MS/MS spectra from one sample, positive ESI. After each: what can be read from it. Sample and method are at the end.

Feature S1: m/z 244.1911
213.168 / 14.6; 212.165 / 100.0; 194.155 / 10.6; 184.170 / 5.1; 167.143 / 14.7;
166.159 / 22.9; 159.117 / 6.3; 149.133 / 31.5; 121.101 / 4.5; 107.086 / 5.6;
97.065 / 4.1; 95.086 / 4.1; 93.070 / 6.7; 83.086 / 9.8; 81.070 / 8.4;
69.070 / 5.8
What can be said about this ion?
C13H26NO3+; most likely C13H25NO3 as [M+H]+. No structure assigned. Likely class: Fatty Acyls. Confidence 0.99. RT 250 s.
Peaks:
m/z 69.070 C5H9+
m/z 81.070 C6H9+
m/z 83.086 C6H11+
m/z 93.070 C7H9+
m/z 95.086 C7H11+
m/z 97.065 C6H9O+
m/z 107.086 C8H11+
m/z 121.101 C9H13+
m/z 149.133 C11H17+
m/z 159.117 C12H15+
m/z 166.159 C11H20N+
m/z 167.143 C11H19O+
m/z 184.170 C11H22NO+
m/z 194.155 C12H20NO+
m/z 212.165 C12H22NO2+

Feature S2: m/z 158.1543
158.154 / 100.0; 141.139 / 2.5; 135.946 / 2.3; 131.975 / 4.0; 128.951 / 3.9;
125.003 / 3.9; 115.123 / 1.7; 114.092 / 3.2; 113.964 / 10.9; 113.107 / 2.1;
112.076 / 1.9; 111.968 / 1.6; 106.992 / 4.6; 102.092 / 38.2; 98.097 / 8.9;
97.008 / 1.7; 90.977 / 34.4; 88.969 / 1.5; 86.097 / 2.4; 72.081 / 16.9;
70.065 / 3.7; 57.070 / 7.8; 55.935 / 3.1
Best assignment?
C9H20NO+; most likely C9H19NO as [M+H]+. No structure assigned. Confidence 0.90. RT 245 s.
Ranked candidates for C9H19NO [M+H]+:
N-(2-methylpropyl)pentanamide, CCCCC(=O)NCC(C)C, p=0.11
3-methyl-N-(2-methylpropyl)butanamide, CC(C)CNC(=O)CC(C)C, p=0.08
N,N-dibutylformamide, CCCCN(C=O)CCCC, p=0.04
other, p=0.77
Peaks:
m/z 57.070 C4H9+
m/z 70.065 C4H8N+
m/z 72.081 C4H10N+
m/z 86.097 C5H12N+
m/z 98.097 C6H12N+
m/z 102.092 C5H12NO+
m/z 114.092 C6H12NO+
m/z 158.154 C9H20NO+ (precursor)

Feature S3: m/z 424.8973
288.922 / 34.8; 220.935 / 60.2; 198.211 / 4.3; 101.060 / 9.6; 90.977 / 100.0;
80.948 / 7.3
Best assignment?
Unknown. RT 243 s.

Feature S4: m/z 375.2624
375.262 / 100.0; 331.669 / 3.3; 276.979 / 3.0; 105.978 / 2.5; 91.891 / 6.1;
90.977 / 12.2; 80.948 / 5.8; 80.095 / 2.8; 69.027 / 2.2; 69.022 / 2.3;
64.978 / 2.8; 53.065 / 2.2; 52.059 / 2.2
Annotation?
Not annotated. RT 243 s.

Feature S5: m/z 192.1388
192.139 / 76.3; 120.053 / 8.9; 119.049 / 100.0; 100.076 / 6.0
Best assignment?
Ion formula C12H18NO+; adduct and structure open. Likely class: Benzene and substituted derivatives. Confidence 1.00. RT 239 s.
Peaks:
m/z 100.076 C5H10NO+
m/z 119.049 C8H7O+
m/z 192.139 C12H18NO+ (precursor)

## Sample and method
MS platform: Q Exactive
Run type: blank
Dataset: U19 T1000 Serum Untargeted Metabolomics
